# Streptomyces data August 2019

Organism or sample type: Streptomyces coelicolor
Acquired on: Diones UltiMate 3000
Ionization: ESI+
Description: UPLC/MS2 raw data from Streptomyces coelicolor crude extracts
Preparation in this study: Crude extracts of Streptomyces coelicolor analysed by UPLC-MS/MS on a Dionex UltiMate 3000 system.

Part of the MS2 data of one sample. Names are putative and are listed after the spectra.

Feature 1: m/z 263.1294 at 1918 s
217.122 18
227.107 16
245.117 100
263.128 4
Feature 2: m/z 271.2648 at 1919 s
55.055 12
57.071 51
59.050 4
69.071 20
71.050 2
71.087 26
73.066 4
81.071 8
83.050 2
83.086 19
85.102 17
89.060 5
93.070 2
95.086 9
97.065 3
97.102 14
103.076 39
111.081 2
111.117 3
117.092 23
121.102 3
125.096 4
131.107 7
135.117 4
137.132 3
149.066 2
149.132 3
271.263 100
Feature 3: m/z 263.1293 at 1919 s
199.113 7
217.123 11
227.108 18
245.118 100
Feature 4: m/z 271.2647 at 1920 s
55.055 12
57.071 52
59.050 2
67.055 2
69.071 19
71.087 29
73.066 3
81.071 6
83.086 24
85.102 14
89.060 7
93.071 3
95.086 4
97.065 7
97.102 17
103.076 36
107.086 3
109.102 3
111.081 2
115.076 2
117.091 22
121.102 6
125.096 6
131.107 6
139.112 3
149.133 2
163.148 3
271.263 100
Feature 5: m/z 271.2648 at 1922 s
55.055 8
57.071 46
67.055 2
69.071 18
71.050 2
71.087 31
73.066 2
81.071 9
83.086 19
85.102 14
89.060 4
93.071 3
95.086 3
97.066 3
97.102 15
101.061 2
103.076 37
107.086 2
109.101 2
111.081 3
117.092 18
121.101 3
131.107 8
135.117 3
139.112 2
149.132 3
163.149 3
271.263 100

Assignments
1 (263.1294): [M+H]+ of C15H18O4. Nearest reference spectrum Psilostachyin B, C=C1C(=O)OC2C1CCC(C)=C1CCC(=O)OC12C; the fit is partial, so an isomer is as likely.
Fragment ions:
263.128 C15H19O4+ (precursor)
245.117 C15H17O3+ (loss of H2O)
227.107 C15H15O2+ (loss of 2 H2O)
217.122 C14H17O2+ (loss of CH2O2)
2 (271.2648): Level 4: C17H34O2 | [M+H]+.
Fragment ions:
271.263 C17H35O2+ (precursor)
149.132 C11H17+
137.132 C10H17+
135.117 C10H15+
131.107 C7H15O2+
125.096 C8H13O+
121.102 C9H13+
117.092 C6H13O2+
111.117 C8H15+
111.081 C7H11O+
103.076 C5H11O2+
97.102 C7H13+
97.065 C6H9O+
95.086 C7H11+
85.102 C6H13+
83.086 C6H11+
83.050 C5H7O+
81.071 C6H9+
73.066 C4H9O+
71.087 C5H11+
71.050 C4H7O+
69.071 C5H9+
59.050 C3H7O+
57.071 C4H9+
55.055 C4H7+
3 (263.1293): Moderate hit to Psilostachyin B, C=C1C(=O)OC2C1CCC(C)=C1CCC(=O)OC12C; C15H18O4 as [M+H]+. The formula is firmer than the structure.
Fragment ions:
245.118 C15H17O3+ (loss of H2O)
227.108 C15H15O2+ (loss of 2 H2O)
217.123 C14H17O2+ (loss of CH2O2)
199.113 C14H15O+ (loss of CH2O2 + H2O)
4 (271.2647): Ion C17H35O2+; neutral C17H34O2, RDBE 1; structure open.
Fragment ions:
271.263 C17H35O2+ (precursor)
149.133 C11H17+
139.112 C9H15O+
131.107 C7H15O2+
125.096 C8H13O+
121.102 C9H13+
117.091 C6H13O2+
111.081 C7H11O+
109.102 C8H13+
107.086 C8H11+
103.076 C5H11O2+
97.102 C7H13+
97.065 C6H9O+
95.086 C7H11+
93.071 C7H9+
85.102 C6H13+
83.086 C6H11+
81.071 C6H9+
73.066 C4H9O+
71.087 C5H11+
69.071 C5H9+
67.055 C5H7+
59.050 C3H7O+
57.071 C4H9+
55.055 C4H7+
5 (271.2648): Best formula C17H34O2 as [M+H]+; not identified further.
Fragment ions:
271.263 C17H35O2+ (precursor)
149.132 C11H17+
139.112 C9H15O+
135.117 C10H15+
131.107 C7H15O2+
121.101 C9H13+
117.092 C6H13O2+
111.081 C7H11O+
109.101 C8H13+
107.086 C8H11+
103.076 C5H11O2+
101.061 C5H9O2+
97.102 C7H13+
97.066 C6H9O+
95.086 C7H11+
93.071 C7H9+
85.102 C6H13+
83.086 C6H11+
81.071 C6H9+
73.066 C4H9O+
71.087 C5H11+
71.050 C4H7O+
69.071 C5H9+
57.071 C4H9+
55.055 C4H7+
